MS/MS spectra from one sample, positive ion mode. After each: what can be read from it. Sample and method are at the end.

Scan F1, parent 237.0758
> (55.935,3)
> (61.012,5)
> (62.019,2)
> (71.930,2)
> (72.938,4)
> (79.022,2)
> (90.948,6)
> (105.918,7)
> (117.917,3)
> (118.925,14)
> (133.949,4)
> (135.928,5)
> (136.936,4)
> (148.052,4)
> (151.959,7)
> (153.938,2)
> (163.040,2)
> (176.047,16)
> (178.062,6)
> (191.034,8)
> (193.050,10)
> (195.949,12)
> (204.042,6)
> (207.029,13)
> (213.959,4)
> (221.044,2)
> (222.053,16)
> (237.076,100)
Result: Composition C12H13O5+; not identified further. Estimated probability 1.00. Eluted at 2.2 min.
Peak assignments: 148.052 C9H8O2+•; 163.040 C9H7O3+; 176.047 C10H8O3+•; 178.062 C10H10O3+•; 191.034 C10H7O4+; 193.050 C10H9O4+; 204.042 C11H8O4+•; 207.029 C10H7O5+; 221.044 C11H9O5+; 222.053 C11H10O5+•; 237.076 C12H13O5+ precursor
Structure candidates for C12H12O5 [M+H]+, most likely first: 6,7,8-trimethoxychromen-2-one, COc1cc2ccc(=O)oc2c(OC)c1OC 0.36; 5,7,8-Trimethoxycoumarin, COc1cc(OC)c2ccc(=O)oc2c1OC 0.08; 4,5,8-trimethoxychromen-2-one, COc1ccc(OC)c2c(OC)cc(=O)oc12 0.08; Schinicoumarin, COc1ccc2cc(OC)c(=O)oc2c1OC 0.05; none of these 0.43

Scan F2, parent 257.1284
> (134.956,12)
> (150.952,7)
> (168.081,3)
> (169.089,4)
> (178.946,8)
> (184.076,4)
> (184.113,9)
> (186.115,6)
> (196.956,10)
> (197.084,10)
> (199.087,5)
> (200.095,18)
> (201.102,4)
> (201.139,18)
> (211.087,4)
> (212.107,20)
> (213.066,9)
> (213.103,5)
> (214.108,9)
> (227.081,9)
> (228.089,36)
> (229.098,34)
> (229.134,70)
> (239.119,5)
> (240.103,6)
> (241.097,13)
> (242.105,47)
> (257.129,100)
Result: Composition C15H17N2O2+; not identified further. Estimated probability 1.00. Eluted at 2.4 min.
Peak assignments: 168.081 C12H10N+; 184.076 C12H10NO+; 184.113 C13H14N+; 197.084 C13H11NO+•; 199.087 C12H11N2O+; 200.095 C12H12N2O+•; 201.102 C12H13N2O+; 201.139 C13H17N2+; 211.087 C13H11N2O+; 212.107 C14H14NO+; 213.066 C12H9N2O2+; 213.103 C13H13N2O+; 227.081 C13H11N2O2+; 228.089 C13H12N2O2+•; 229.098 C13H13N2O2+; 229.134 C14H17N2O+; 239.119 C15H15N2O+; 240.103 C15H14NO2+; 241.097 C14H13N2O2+; 242.105 C14H14N2O2+•; 257.129 C15H17N2O2+ precursor

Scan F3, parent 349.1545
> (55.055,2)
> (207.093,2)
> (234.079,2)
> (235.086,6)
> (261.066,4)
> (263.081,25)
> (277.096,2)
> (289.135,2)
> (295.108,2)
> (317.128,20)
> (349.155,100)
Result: Composition C21H21N2O3+; not identified further. Likely class: Indoles and derivatives. Estimated probability 1.00. Eluted at 2.1 min.
Peak assignments: 55.055 C4H7+; 207.093 C14H11N2+; 235.086 C15H11N2O+; 261.066 C16H9N2O2+; 263.081 C16H11N2O2+; 277.096 C17H13N2O2+; 289.135 C19H17N2O+; 295.108 C17H15N2O3+; 317.128 C20H17N2O2+; 349.155 C21H21N2O3+ precursor
Structure candidates for C21H21N2O3 [M]+, most likely first: Serpentine, COC(=O)C1=COC(C)C2C[n+]3ccc4c([nH]c5ccccc54)c3CC12 0.28; none of these 0.72

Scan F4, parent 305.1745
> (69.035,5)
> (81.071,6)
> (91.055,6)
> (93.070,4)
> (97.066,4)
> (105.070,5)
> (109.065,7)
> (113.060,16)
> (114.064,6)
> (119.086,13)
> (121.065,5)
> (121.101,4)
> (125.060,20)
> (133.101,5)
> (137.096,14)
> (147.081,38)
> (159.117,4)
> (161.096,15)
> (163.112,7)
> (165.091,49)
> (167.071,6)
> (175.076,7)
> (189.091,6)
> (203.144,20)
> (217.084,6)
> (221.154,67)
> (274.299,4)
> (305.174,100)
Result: Composition C18H25O4+; not identified further. Estimated probability 1.00. Eluted at 2.2 min.
Peak assignments: 69.035 C4H5O+; 81.071 C6H9+; 91.055 C7H7+; 93.070 C7H9+; 97.066 C6H9O+; 105.070 C8H9+; 109.065 C7H9O+; 113.060 C6H9O2+; 119.086 C9H11+; 121.065 C8H9O+; 121.101 C9H13+; 125.060 C7H9O2+; 137.096 C9H13O+; 147.081 C10H11O+; 159.117 C12H15+; 161.096 C11H13O+; 163.112 C11H15O+; 165.091 C10H13O2+; 167.071 C9H11O3+; 175.076 C11H11O2+; 189.091 C12H13O2+; 203.144 C14H19O+; 221.154 C14H21O2+; 305.174 C18H25O4+ precursor

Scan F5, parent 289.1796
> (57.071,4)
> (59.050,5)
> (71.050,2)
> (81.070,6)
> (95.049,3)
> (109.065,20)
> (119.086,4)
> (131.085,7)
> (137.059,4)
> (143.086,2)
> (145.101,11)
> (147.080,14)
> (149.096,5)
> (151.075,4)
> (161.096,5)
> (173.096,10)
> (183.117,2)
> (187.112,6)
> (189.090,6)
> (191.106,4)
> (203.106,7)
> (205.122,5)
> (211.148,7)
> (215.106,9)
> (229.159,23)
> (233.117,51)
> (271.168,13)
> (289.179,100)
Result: Composition C18H25O3+; not identified further. Estimated probability 0.99. Eluted at 2.2 min.
Peak assignments: 57.071 C4H9+; 59.050 C3H7O+; 71.050 C4H7O+; 81.070 C6H9+; 95.049 C6H7O+; 109.065 C7H9O+; 119.086 C9H11+; 131.085 C10H11+; 137.059 C8H9O2+; 143.086 C11H11+; 145.101 C11H13+; 147.080 C10H11O+; 149.096 C10H13O+; 151.075 C9H11O2+; 161.096 C11H13O+; 173.096 C12H13O+; 183.117 C14H15+; 187.112 C13H15O+; 191.106 C12H15O2+; 203.106 C13H15O2+; 205.122 C13H17O2+; 211.148 C16H19+; 215.106 C14H15O2+; 229.159 C16H21O+; 233.117 C14H17O3+; 271.168 C18H23O2+; 289.179 C18H25O3+ precursor

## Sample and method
Organism: Plumbago aphylla
Acquired on: Q Exactive
Study design: A toy ecometabolomics dataset of leaf extracts from many tropical plant species, each species sampled once or twice. It was built for a workshop on synthesising plant metabolomics with biodiversity and ecology. There is no treatment contrast.
Extract: ethyl acetate (100%)
Method: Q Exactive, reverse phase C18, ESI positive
Material: leaves
Data set: sdiv ecometabolomics toydataset
